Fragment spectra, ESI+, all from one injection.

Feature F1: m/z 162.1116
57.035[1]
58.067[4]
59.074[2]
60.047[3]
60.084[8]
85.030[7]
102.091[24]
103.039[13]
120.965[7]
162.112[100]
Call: Composition C7H16NO3+; not identified further. Confidence 1.00. Eluted at 0.3 min.
Peak formulas, by exact mass: 162.112: precursor | 103.039: C4H7O3+ (C3H9N lost) | 102.091: C5H12NO+ (C2H4O2 lost)

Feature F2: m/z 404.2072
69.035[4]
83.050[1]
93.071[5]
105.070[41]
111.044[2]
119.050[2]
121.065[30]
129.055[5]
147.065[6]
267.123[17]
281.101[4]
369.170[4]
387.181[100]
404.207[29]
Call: Ion C22H30NO6+, likely [M+NH4]+ of C22H26O6; structure open. Confidence 0.99. Eluted at 0.5 min.
Candidates for C22H26O6 [M+NH4]+, with the chance of each: Cc1ccc(C2OC3COC(c4ccc(C)cc4)OC3C(C(O)CO)O2)cc1 0.47 | Cc1cccc(C2OC3COC(c4cccc(C)c4)OC3C(C(O)CO)O2)c1 0.06 | Cc1ccccc1C1OC2COC(c3ccccc3C)OC2C(C(O)CO)O1 0.05 | Cc1ccc(C2OCC(C3OC(c4ccc(C)cc4)OC3C(O)CO)O2)cc1 0.04 | other 0.38
Peak formulas, by exact mass: 404.207: precursor | 387.181: C22H27O6+ (NH3 lost) | 267.123: C14H19O5+ (C8H11NO lost) | 147.065: C6H11O4+ | 129.055: C6H9O3+ | 121.065: C8H9O+ | 105.070: C8H9+ | 93.071: C7H9+

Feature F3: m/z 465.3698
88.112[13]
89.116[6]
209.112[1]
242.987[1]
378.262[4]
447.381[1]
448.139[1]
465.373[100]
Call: Unknown. Eluted at 0.6 min.

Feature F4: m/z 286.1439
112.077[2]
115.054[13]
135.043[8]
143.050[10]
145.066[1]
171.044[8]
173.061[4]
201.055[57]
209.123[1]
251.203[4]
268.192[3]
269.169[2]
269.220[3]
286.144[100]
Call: [M+H]+, C17H19NO3, O=C(C=CC=Cc1ccc2c(c1)OCO2)N1CCCCC1, Piperine [level 2]. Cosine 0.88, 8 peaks. Eluted at 0.6 min.
Peak formulas, by exact mass: 286.144: precursor | 201.055: C12H9O3+ (piece *C(=O)C=CC=Cc1ccc2c(c1)OCO2) | 171.044: C11H7O2+ (C6H13NO lost) | 143.050: C10H7O+ (C7H13NO2 lost) | 135.043: C8H7O2+ (C9H13NO lost) | 115.054: C9H7+ (C8H13NO3 lost)

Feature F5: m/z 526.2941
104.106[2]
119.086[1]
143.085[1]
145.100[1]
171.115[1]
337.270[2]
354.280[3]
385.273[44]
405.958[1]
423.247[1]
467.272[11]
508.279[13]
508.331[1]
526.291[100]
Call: LPE 22:6, C27H44NO7P, [M+H]+; lysophosphatidylethanolamine by its class-specific fragments. Eluted at 1.2 min.
Peak formulas, by exact mass: 526.291: precursor | 508.279: C27H43NO6P+ (H2O lost) | 385.273: C25H37O3+ (C2H8NO4P lost) | 354.280: C24H36NO+ (C3H9O6P lost)

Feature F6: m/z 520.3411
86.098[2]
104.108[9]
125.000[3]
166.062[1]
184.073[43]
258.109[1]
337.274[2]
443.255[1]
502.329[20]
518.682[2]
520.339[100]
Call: Level 3: LPC 18:2 | C26H50NO7P | [M+H]+. Eluted at 1.3 min.
Peak formulas, by exact mass: 520.339: precursor | 502.329: C26H49NO6P+ (H2O lost) | 337.274: C21H37O3+ (C5H14NO4P lost) | 184.073: C5H15NO4P+ | 125.000: C2H6O4P+ | 104.108: C5H14NO+

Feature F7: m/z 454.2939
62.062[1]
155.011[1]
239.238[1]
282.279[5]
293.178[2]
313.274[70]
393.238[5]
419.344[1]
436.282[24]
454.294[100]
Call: lysophosphatidylethanolamine; LPE 16:0; C21H44NO7P; [M+H]+. Eluted at 1.7 min.
Peak formulas, by exact mass: 454.294: precursor | 436.282: C21H43NO6P+ (H2O lost) | 393.238: C19H38O6P+ (C2H7NO lost) | 313.274: C19H37O3+ (C2H8NO4P lost) | 282.279: C18H36NO+ (C3H9O6P lost)

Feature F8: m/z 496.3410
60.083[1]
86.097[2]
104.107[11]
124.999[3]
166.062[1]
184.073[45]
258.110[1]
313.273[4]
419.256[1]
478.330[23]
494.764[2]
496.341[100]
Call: Lipid: LPC 16:0 (C24H50NO7P, [M+H]+). Eluted at 1.7 min.
Peak formulas, by exact mass: 496.341: precursor | 478.330: C24H49NO6P+ (H2O lost) | 313.273: C19H37O3+ (C5H14NO4P lost) | 184.073: C5H15NO4P+ | 124.999: C2H6O4P+ | 104.107: C5H14NO+ | 86.097: C5H12N+

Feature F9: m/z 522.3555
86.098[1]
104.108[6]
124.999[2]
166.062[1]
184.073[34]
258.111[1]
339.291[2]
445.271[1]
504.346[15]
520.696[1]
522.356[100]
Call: Level 3: LPC 18:1 | C26H52NO7P | [M+H]+. Double-bond position and branching are not determined. Eluted at 1.7 min.
Peak formulas, by exact mass: 522.356: precursor | 504.346: C26H51NO6P+ (H2O lost) | 339.291: C21H39O3+ (C5H14NO4P lost) | 184.073: C5H15NO4P+ | 124.999: C2H6O4P+ | 104.108: C5H14NO+

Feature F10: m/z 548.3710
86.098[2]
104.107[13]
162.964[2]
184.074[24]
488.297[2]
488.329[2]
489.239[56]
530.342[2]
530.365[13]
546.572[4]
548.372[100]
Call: LPC 20:2, C28H54NO7P, [M+H]+; lysophosphatidylcholine by its class-specific fragments. The chain is known only by its carbons and double bonds. Eluted at 1.9 min.
Peak formulas, by exact mass: 548.372: precursor | 184.074: C5H15NO4P+ | 104.107: C5H14NO+

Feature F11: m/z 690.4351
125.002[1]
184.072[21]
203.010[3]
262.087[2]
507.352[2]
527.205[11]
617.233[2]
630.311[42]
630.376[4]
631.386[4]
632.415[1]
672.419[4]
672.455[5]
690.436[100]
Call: Not annotated. Eluted at 2.0 min.

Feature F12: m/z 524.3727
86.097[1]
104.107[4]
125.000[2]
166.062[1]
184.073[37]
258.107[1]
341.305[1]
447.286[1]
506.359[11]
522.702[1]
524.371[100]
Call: Fragments are those of a lysophosphatidylcholine. Mass fits LPC 18:0, C26H54NO7P, as [M+H]+. Eluted at 2.3 min.
Peak formulas, by exact mass: 524.371: precursor | 506.359: C26H53NO6P+ (H2O lost) | 184.073: C5H15NO4P+ | 125.000: C2H6O4P+ | 104.107: C5H14NO+

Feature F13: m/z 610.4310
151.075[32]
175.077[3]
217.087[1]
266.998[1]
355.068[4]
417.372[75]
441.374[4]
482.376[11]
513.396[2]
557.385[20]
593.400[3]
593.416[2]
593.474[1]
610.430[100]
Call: Ion C34H60NO8+, likely [M+NH4]+ of C34H56O8; structure open. Class: Prenol lipids. Confidence 1.00. Eluted at 2.9 min.
Candidates for C34H56O8 [M+NH4]+, with the chance of each: Cc1c(OC2OC(C(=O)O)C(O)C(O)C2O)cc2c(c1C)OC(C)(CCCC(C)CCCC(C)CCCC(C)C)CC2 (in silico) 0.19 | other 0.81
Peak formulas, by exact mass: 610.430: precursor | 557.385: C34H53O6+ (2 H2O + NH3 lost) | 482.376: C32H50O3+• | 441.374: C30H49O2+ (C4H11NO6 lost) | 417.372: C28H49O2+ (C6H11NO6 lost) | 151.075: C9H11O2+

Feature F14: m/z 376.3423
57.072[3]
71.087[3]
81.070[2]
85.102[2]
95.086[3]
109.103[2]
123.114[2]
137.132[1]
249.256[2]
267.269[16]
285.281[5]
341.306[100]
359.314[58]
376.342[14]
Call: Ion C21H46NO4+, likely [M+NH4]+ of C21H42O4; structure open. Class: Glycerolipids. Confidence 1.00. Eluted at 3.6 min.
Peak formulas, by exact mass: 376.342: precursor | 359.314: C21H43O4+ (NH3 lost) | 341.306: C21H41O3+ (H2O + NH3 lost) | 267.269: C18H35O+ (C3H11NO3 lost)

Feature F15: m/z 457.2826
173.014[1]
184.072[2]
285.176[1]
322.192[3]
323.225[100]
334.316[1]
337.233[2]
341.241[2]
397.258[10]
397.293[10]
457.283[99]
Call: No annotation. Eluted at 3.6 min.

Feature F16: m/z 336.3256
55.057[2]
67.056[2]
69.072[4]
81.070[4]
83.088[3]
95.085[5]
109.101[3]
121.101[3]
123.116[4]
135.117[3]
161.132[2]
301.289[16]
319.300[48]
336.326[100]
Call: Composition C22H42NO+; not identified further. Confidence 0.99. Eluted at 3.9 min.
Peak formulas, by exact mass: 336.326: precursor | 319.300: C22H39O+ (NH3 lost) | 301.289: C22H37+ (H2O + NH3 lost) | 161.132: C12H17+ (C10H25NO lost) | 135.117: C10H15+ | 123.116: C9H15+ | 121.101: C9H13+ | 109.101: C8H13+ | 95.085: C7H11+ | 81.070: C6H9+

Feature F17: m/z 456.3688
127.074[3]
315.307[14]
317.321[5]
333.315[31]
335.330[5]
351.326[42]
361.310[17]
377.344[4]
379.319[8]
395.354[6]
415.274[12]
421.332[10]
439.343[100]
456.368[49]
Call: Ion C26H50NO5+, likely [M+NH4]+ of C26H46O5; structure open. Confidence 0.98. Eluted at 4.0 min.
Candidates for C26H46O5 [M+NH4]+, with the chance of each: CCCCCCCCCCCCCCCCCC=C1CC(CO)(COC(C)=O)OC1=O 0.46 | other 0.54
Peak formulas, by exact mass: 456.368: precursor | 439.343: C26H47O5+ (NH3 lost) | 421.332: C26H45O4+ (H2O + NH3 lost) | 395.354: C25H47O3+ (CH3NO2 lost) | 379.319: C24H43O3+ (C2H7NO2 lost) | 377.344: C25H45O2+ (CH5NO3 lost) | 361.310: C24H41O2+ (C2H9NO3 lost) | 351.326: C23H43O2+ (C3H7NO3 lost) | 335.330: C23H43O+ (C3H7NO4 lost) | 333.315: C23H41O+ (C3H9NO4 lost) | 317.321: C23H41+ (C3H9NO5 lost)

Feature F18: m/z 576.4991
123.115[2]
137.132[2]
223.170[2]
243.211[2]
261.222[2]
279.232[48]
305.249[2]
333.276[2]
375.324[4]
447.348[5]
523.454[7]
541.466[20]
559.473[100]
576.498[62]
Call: Ion C36H66NO4+, likely [M+NH4]+ of C36H62O4; structure open. Confidence 0.98. Eluted at 4.2 min.
Peak formulas, by exact mass: 576.498: precursor | 559.473: C36H63O4+ (NH3 lost) | 523.454: C36H59O2+ (2 H2O + NH3 lost) | 447.348: C28H47O4+ (C8H19N lost) | 279.232: C18H31O2+

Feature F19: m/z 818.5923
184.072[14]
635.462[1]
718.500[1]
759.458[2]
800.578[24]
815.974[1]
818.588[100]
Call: No confident match or formula. Eluted at 4.3 min.

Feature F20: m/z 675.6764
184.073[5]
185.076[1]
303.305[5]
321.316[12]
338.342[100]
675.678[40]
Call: Composition C44H87N2O2+; not identified further. Class: Fatty Acyls. Confidence 0.98. Eluted at 4.5 min.
Peak formulas, by exact mass: 675.678: precursor | 338.342: C22H44NO+ | 321.316: C22H41O+ | 303.305: C22H39+

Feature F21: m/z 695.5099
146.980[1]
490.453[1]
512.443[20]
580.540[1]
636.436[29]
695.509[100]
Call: Ion C37H73N2NaO6P+, likely [M+Na]+ of C37H73N2O6P; structure open. Class: Sphingolipids. Confidence 0.99. Eluted at 4.5 min.
Peak formulas, by exact mass: 695.509: precursor | 636.436: C34H64NNaO6P+ (C3H9N lost)

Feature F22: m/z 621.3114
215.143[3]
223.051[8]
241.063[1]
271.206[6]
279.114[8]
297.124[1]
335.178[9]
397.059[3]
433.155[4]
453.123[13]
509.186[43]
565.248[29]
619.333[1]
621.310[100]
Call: Ion C33H51O7P2+, likely [M+H]+ of C33H50O7P2; structure open. Confidence 0.95. Eluted at 4.7 min.
Candidates for C33H50O7P2 [M+H]+, with the chance of each: CC(C)(C)c1ccc(OP2OCC3(CO2)COP(=O)(Oc2ccc(C(C)(C)C)cc2C(C)(C)C)OC3)c(C(C)(C)C)c1 0.30 | CC(C)(C)c1ccc(OP2(=O)OCC3(CO2)COP(=O)(c2ccc(C(C)(C)C)cc2C(C)(C)C)OC3)c(C(C)(C)C)c1 (in silico) 0.04 | other 0.66
Peak formulas, by exact mass: 621.310: precursor | 565.248: C29H43O7P2+ (C4H8 lost) | 509.186: C25H35O7P2+ (C8H16 lost) | 453.123: C21H27O7P2+ (C12H24 lost) | 433.155: C19H31O7P2+ (C14H20 lost) | 397.059: C17H19O7P2+ | 279.114: C15H20O3P+ | 271.206: C19H27O+ | 223.051: C11H12O3P+ | 215.143: C15H19O+

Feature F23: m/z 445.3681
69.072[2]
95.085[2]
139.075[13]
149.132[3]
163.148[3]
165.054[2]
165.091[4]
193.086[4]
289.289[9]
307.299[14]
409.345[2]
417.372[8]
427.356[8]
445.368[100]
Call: Composition C29H49O3+; not identified further. Confidence 0.98. Eluted at 5.0 min.
Peak formulas, by exact mass: 445.368: precursor | 427.356: C29H47O2+ (H2O lost) | 417.372: C28H49O2+ (CO lost) | 409.345: C29H45O+ (2 H2O lost) | 307.299: C21H39O+ (C8H10O2 lost) | 289.289: C21H37+ (C8H12O3 lost) | 193.086: C11H13O3+ | 165.091: C10H13O2+ | 165.054: C9H9O3+ | 163.148: C12H19+ | 149.132: C11H17+ | 139.075: C8H11O2+ | 95.085: C7H11+

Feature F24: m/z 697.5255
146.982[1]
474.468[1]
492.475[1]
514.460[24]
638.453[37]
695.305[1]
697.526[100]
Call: Lipid SM 32:1;O2 (C37H75N2O6P, [M+Na]+); chains and positions are not fixed. Confidence 0.96. Eluted at 5.1 min.
Peak formulas, by exact mass: 697.526: precursor | 638.453: C34H66NNaO6P+ (C3H9N lost)

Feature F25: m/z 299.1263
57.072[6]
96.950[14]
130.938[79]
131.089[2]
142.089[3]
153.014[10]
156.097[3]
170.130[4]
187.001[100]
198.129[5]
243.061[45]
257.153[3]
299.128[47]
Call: Ion C12H28O2PS2+, likely [M+H]+ of C12H27O2PS2; structure open. Confidence 0.95. Eluted at 5.1 min.
Candidates for C12H27O2PS2 [M+H]+, with the chance of each: 1-bis(butylsulfanyl)phosphoryloxybutane, CCCCOP(=O)(SCCCC)SCCCC 0.08 | CC(C)COP(=O)(SCC(C)C)SCC(C)C 0.08 | 2-bis(butan-2-ylsulfanyl)phosphoryloxybutane, CCC(C)OP(=O)(SC(C)CC)SC(C)CC 0.03 | other 0.81
Peak formulas, by exact mass: 299.128: precursor | 187.001: C4H12O2PS2+ (C8H16 lost) | 153.014: C4H10O2PS+ (C8H18S lost) | 130.938: H4O2PS2+ (C12H24 lost) | 96.950: H2O2PS+

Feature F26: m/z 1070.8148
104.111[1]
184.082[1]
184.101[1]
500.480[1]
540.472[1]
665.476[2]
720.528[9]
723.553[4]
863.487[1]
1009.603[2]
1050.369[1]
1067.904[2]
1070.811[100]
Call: Unassigned. Eluted at 5.3 min.

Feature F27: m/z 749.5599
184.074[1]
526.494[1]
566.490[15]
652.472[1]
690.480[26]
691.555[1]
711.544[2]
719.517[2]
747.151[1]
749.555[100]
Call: Ion C41H79N2NaO6P+, likely [M+Na]+ of C41H79N2O6P; structure open. Class: Sphingolipids. Confidence 0.99. Eluted at 5.5 min.
Peak formulas, by exact mass: 749.555: precursor | 690.480: C38H70NNaO6P+ (C3H9N lost)

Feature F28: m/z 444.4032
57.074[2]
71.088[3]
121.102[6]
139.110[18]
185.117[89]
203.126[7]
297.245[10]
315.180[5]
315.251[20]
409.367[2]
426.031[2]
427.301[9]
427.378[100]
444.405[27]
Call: Ion C26H54NO4+, likely [M+NH4]+ of C26H50O4; structure open. Class: Fatty Acyls. Confidence 1.00. Eluted at 5.6 min.
Candidates for C26H50O4 [M+NH4]+, with the chance of each: Dioctyl sebacate, CCCCCCCCOC(=O)CCCCCCCCC(=O)OCCCCCCCC 0.30 | bis (2ethylhexyl) sebacate, CCCCC(CC)COC(=O)CCCCCCCCC(=O)OCC(CC)CCCC 0.09 | bis(6-methylheptyl) decanedioate, CC(C)CCCCCOC(=O)CCCCCCCCC(=O)OCCCCCC(C)C 0.07 | other 0.54
Peak formulas, by exact mass: 444.405: precursor | 427.378: C26H51O4+ (NH3 lost) | 315.251: C18H35O4+ (C8H19N lost) | 185.117: C10H17O3+ | 121.102: C9H13+

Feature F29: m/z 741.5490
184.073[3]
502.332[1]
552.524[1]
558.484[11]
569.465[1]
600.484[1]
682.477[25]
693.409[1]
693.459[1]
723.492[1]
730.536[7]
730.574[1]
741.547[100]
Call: Ion C39H79N2NaO7P+, likely [M+Na]+ of C39H79N2O7P; structure open. Class: Sphingolipids. Confidence 0.94. Eluted at 5.6 min.
Peak formulas, by exact mass: 741.547: precursor | 682.477: C36H70NNaO7P+ (C3H9N lost)

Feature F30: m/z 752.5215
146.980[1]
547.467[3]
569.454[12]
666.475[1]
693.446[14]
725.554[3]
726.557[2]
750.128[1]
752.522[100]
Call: Ion C40H76NNaO8P+, likely [M+Na]+ of C40H76NO8P; structure open. Class: Glycerophospholipids. Confidence 0.97. Eluted at 5.7 min.
Peak formulas, by exact mass: 752.522: precursor | 693.446: C37H67NaO8P+ (C3H9N lost) | 547.467: C33H64NaO4+

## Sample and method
Source: Homo sapiens
Study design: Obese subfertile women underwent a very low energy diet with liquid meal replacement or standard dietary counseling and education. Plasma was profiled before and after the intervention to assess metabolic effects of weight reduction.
Material: plasma
Title: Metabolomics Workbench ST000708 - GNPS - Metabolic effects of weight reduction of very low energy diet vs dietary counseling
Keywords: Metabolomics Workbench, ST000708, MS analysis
